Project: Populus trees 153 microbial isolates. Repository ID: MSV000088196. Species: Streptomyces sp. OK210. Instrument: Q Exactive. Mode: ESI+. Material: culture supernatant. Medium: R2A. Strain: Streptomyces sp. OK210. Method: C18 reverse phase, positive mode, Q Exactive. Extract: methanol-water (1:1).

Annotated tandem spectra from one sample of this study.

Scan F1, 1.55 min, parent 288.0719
# Tall, 50-100%
130.0500 [C5H8NO3+] 156.0657 [C7H10NO3+] 224.0556 [C10H10NO5+ (CH2O2 + H2O lost)]
# Medium, 10-50%
113.0234 [C5H5O3+] 134.0601 [C8H8NO+] 148.0605 [C5H10NO4+] 158.0450 [C6H8NO4+] 178.0500 [C9H8NO3+] 180.0657 [C9H10NO3+] 242.0662 [C10H12NO6+ (CH2O2 lost)]
# Short, 0-10%
102.0551 [C4H8NO2+] 112.0394 114.0550 124.0395 [C6H6NO2+] 128.0707 131.0534 140.0343 150.0551 [C8H8NO2+] 152.0708 157.0691 162.0551 [C9H8NO2+] 181.0690 196.0606 [C9H10NO4+ (C2H4O4 lost)] 197.1285 198.0762 206.0450 [C10H8NO4+ (CH6O4 lost)] 208.0606 225.0591 226.0712 229.0823 243.0698 252.0506 270.0612 [C11H12NO7+ (H2O lost)] 271.0927 288.0717 [precursor]
Result: Ion formula C11H14NO8+; adduct and structure open.

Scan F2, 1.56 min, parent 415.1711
# Tall, 50-100%
166.0865 [C9H12NO2+] 253.1185 [C12H17N2O4+] 277.1187 [C14H17N2O4+]
# Medium, 10-50%
102.0551 [C4H8NO2+] 110.0715 116.0707 [C5H10NO2+] 120.0810 [C8H10N+] 156.0771 207.1131 [C11H15N2O2+] 211.1082 [C10H15N2O3+] 231.1132 [C13H15N2O2+] 235.1082 [C12H15N2O3+] 295.1291 [C14H19N2O5+] 331.1294 [C17H19N2O5+ (CH8O4 lost)] 371.2407 415.1701 [precursor]
# Short, 0-10%
127.0389 [C6H7O3+] 129.1023 [C6H13N2O+] 145.0496 [C6H9O4+] 148.0604 [C5H10NO4+] 155.0816 [C7H11N2O2+] 171.0653 [C8H11O4+] 171.0765 [C7H11N2O3+] 184.0971 [C9H14NO3+] 187.0713 [C7H11N2O4+] 212.0919 [C10H14NO4+] 240.1230 [C12H18NO4+] 249.1233 [C13H17N2O3+] 254.1219 259.1079 278.0659 284.1607 296.1322 333.0534 354.1660 370.1975
Result: C18H27N2O9+; most likely C18H26N2O9 as [M+H]+. No structure assigned.

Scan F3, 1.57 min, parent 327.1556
# Tall, 50-100%
327.1555 [precursor]
# Medium, 10-50%
281.1501 [C14H21N2O4+ (CH2O2 lost)] 309.1449 [C15H21N2O5+ (H2O lost)]
# Short, 0-10%
110.0714 116.0708 120.0808 133.0859 [C6H13O3+] 153.1388 164.0708 166.0865 [C9H12NO2+] 175.1190 177.1121 181.0974 181.1338 183.1493 191.1544 209.1285 [C11H17N2O2+] 210.0762 211.1075 211.1442 229.1550 234.0401 235.0440 235.1444 262.9162 263.1393 [C14H19N2O3+ (CH2O2 + H2O lost)] 264.0874 264.1236 282.0974 [C13H16NO6+ (C2H7N lost)] 282.1542 283.1759 292.1181 [C15H18NO5+ (H2O + NH3 lost)] 305.1099 309.1082 310.1290 [C15H20NO6+ (NH3 lost)] 310.1481
Result: Ion formula C15H23N2O6+; adduct and structure open.

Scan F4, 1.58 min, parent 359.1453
# Tall, 50-100%
184.0970 [C9H14NO3+] 212.0920 [C10H14NO4+]
# Medium, 10-50%
102.0551 [C4H8NO2+] 116.0708 [C5H10NO2+] 148.0606 [C5H10NO4+] 183.1495 [C10H19N2O+] 211.1079 [C10H15N2O3+] 323.1245 [C15H19N2O6+ (2 H2O lost)] 341.1348 [C15H21N2O7+ (H2O lost)]
# Short, 0-10%
115.0391 [C5H7O3+] 129.1024 [C6H13N2O+] 130.0500 [C5H8NO3+] 134.0451 141.1022 [C7H13N2O+] 145.0497 [C6H9O4+] 184.1529 185.1004 197.1290 [C10H17N2O2+] 199.1078 [C9H15N2O3+] 211.1443 [C11H19N2O2+] 213.0956 216.0871 [C9H14NO5+] 225.1237 [C11H17N2O3+] 226.0714 [C10H12NO5+] 227.1029 [C10H15N2O4+] 234.0761 [C12H12NO4+] 238.1078 [C12H16NO4+] 244.0823 [C10H14NO6+] 245.1134 [C10H17N2O5+] 250.0715 [C12H12NO5+] 261.1448 [C11H21N2O5+ (C4H2O3 lost)] 278.0663 [C13H12NO6+ (C2H11NO2 lost)] 284.1135 [C13H18NO6+ (C2H5NO2 lost)] 296.0767 [C13H14NO7+ (C2H9NO lost)] 313.1395 [C14H21N2O6+ (CH2O2 lost)] 342.1379
Result: C15H23N2O8+; most likely C15H22N2O8 as [M+H]+. No structure assigned. Class: Carboxylic acids and derivatives.

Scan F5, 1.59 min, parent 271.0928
# Tall, 50-100%
229.0822 [C9H13N2O5+ (C2H2O lost)]
# Medium, 10-50%
112.0758 [C6H10NO+] 139.0867 [C7H11N2O+] 183.0766 [C8H11N2O3+ (C3H4O3 lost)]
# Short, 0-10%
130.0500 142.0501 156.0657 163.0868 174.1127 180.0655 181.0972 211.0716 212.0556 224.0556 225.1602 228.1709 230.0858 253.0820 253.1548 271.0930 [precursor]
Result: C11H15N2O6+; most likely C11H14N2O6 as [M+H]+. No structure assigned.

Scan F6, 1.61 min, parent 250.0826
# Tall, 50-100%
232.0719 [C11H10N3O3+ (H2O lost)]
# Medium, 10-50%
176.0820 [C9H10N3O+ (C2H2O3 lost)] 250.0824 [precursor]
# Short, 0-10%
108.0556 177.0854 204.0770 206.0926 [C10H12N3O2+ (CO2 lost)] 214.0612 222.0875 233.0755
Result: C11H12N3O4+; most likely C11H11N3O4 as [M+H]+. No structure assigned.

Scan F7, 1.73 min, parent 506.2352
# Tall, 50-100%
112.0758 [C6H10NO+] 197.1286 [C10H17N2O2+] 211.1443 [C11H19N2O2+] 221.1288 [C12H17N2O2+] 239.1393 [C12H19N2O3+] 344.1819 [C15H26N3O6+] 422.1926 [C20H28N3O7+ (CH8O4 lost)] 470.2139 [C21H32N3O9+ (2 H2O lost)]
# Medium, 10-50%
169.1337 [C9H17N2O+] 193.1338 [C11H17N2O+] 224.0920 [C11H14NO4+] 232.1183 [C10H18NO5+] 247.1292 [C10H19N2O5+] 295.1655 [C15H23N2O4+] 323.1605 [C16H23N2O5+] 368.1822 [C17H26N3O6+] 386.1926 [C17H28N3O7+] 452.2033 [C21H30N3O8+ (3 H2O lost)] 471.2163 488.2241 [C21H34N3O10+ (H2O lost)]
# Short, 0-10%
148.0605 [C5H10NO4+] 165.1389 [C10H17N2+] 183.1494 [C10H19N2O+] 196.0970 [C10H14NO3+] 198.1127 [C10H16NO3+] 212.1478 214.1075 [C10H16NO4+] 270.1336 [C13H20NO5+] 277.1548 [C15H21N2O3+] 287.1392 305.1500 325.1397 [C15H21N2O6+] 345.1851 373.1605 [C16H25N2O8+] 387.1959 423.1960
Result: C21H36N3O11+; most likely C21H35N3O11 as [M+H]+. No structure assigned.

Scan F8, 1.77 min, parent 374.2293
# Tall, 50-100%
129.1024 [C6H13N2O+] 225.1237 [C11H17N2O3+]
# Medium, 10-50%
116.0707 [C5H10NO2+] 130.0864 [C6H12NO2+] 147.1130 [C6H15N2O2+] 197.1286 [C10H17N2O2+] 200.1283 [C10H18NO3+] 228.1235 [C11H18NO4+] 243.1343 [C11H19N2O4+] 260.1974 [C12H26N3O3+] 282.0975 312.1443 355.1868 356.1903 374.2285 [precursor]
# Short, 0-10%
110.0714 112.0869 114.0552 [C5H8NO2+] 132.1021 182.1177 [C10H16NO2+] 197.0810 [C10H13O4+] 198.1128 [C10H16NO3+] 210.1131 [C11H16NO3+] 215.1030 226.1275 236.0920 238.1080 254.1025 261.1447 [C11H21N2O5+] 262.1043 [C9H16N3O6+] 283.1296 287.1717 310.1288 338.1229 356.1339 356.2184 [C17H30N3O5+ (H2O lost)]
Result: C17H32N3O6+; most likely C17H31N3O6 as [M+H]+. No structure assigned.

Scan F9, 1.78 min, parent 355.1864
# Tall, 50-100%
146.0450 [C5H8NO4+] 182.0450 [C8H8NO4+] 355.1862 [precursor]
# Medium, 10-50%
100.0394 [C4H6NO2+] 191.0817 [C10H11N2O2+] 196.0970 [C10H14NO3+] 237.0874 [C11H13N2O4+] 281.0771
# Short, 0-10%
110.0712 116.0706 [C5H10NO2+] 120.0809 [C8H10N+] 129.1024 138.0551 [C7H8NO2+] 147.0485 154.0500 166.0868 [C9H12NO2+] 169.0973 183.0484 183.1493 192.0659 [C10H10NO3+] 193.0974 [C10H13N2O2+] 197.0921 [C9H13N2O3+] 199.1076 [C9H15N2O3+] 210.1130 224.0922 [C11H14NO4+] 236.0557 236.0920 [C12H14NO4+] 258.1339 [C12H20NO5+ (C5H7NO lost)] 264.0505 266.1500 282.0808 307.1653 [C16H23N2O4+ (CH4O2 lost)] 309.1813 312.1561 336.1443 337.1753 [C17H25N2O5+ (H2O lost)]
Result: C17H27N2O6+; most likely C17H26N2O6 as [M+H]+. No structure assigned.

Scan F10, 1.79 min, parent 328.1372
# Tall, 50-100%
214.1052 [C8H17NNaO4+] 328.1373 [precursor]
# Medium, 10-50%
136.0758 [C8H10NO+]
# Short, 0-10%
103.0390 [C4H7O3+] 103.0759 107.0493 [C7H7O+] 110.0714 112.0757 [C6H10NO+] 116.0707 [C5H10NO2+] 120.0813 137.0791 140.0710 166.0867 183.1496 212.0922 [C10H14NO4+] 215.1091 218.0817 221.0923 225.1603 254.1179 264.0865 264.1234 264.8729 265.1284 268.2020 281.1498 282.0977 282.1542 283.1285 292.0813 292.1179 299.1394 300.1419 309.1449 310.1281 310.1474
Result: C13H23NNaO7+; most likely C13H23NO7 as [M+Na]+. No structure assigned. This ion alone may not settle the call.

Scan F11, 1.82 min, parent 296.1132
# Tall, 50-100%
136.0758 [C8H10NO+] 144.0657 [C6H10NO3+] 232.0971 [C13H14NO3+ (CH2O2 + H2O lost)]
# Medium, 10-50%
107.0492 [C7H7O+] 115.0391 [C5H7O3+] 165.0548 [C9H9O3+] 182.0814 [C9H12NO3+] 278.1025 [C14H16NO5+ (H2O lost)]
# Short, 0-10%
114.0551 [C5H8NO2+] 116.0707 119.0492 [C8H7O+] 120.0809 [C8H10N+] 123.0442 [C7H7O2+] 123.0805 137.0792 145.0690 147.0442 [C9H7O2+] 162.0763 [C6H12NO4+] 166.0581 166.0864 183.0848 204.1024 214.0865 [C13H12NO2+ (CH6O4 lost)] 218.0818 231.1132 233.1006 234.0765 247.1079 250.1077 [C13H16NO4+ (CH2O2 lost)] 260.0921 [C14H14NO4+ (2 H2O lost)] 279.1057 296.1139 [precursor]
Result: C14H18NO6+; most likely C14H17NO6 as [M+H]+. No structure assigned. Class: Carboxylic acids and derivatives.
Candidates for C14H17NO6 [M+H]+, with the chance of each: 18% CC(CC(=O)O)C(=O)NC(Cc1ccc(O)cc1)C(=O)O; 12% O=C(O)CCCC(=O)NC(Cc1ccc(O)cc1)C(=O)O (in silico); 70% not listed

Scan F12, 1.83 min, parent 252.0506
# Tall, 50-100%
224.0556 [C10H10NO5+ (CO lost)] 252.0505 [precursor]
# Medium, 10-50%
234.0399 [C11H8NO5+ (H2O lost)]
# Short, 0-10%
146.0966 160.0394 178.0499 190.0500 192.1020 196.0606 [C9H10NO4+ (C2O2 lost)] 206.1178 211.1443 225.0590 235.0433 235.1079
Result: Ion formula probably C11H10NO6+.
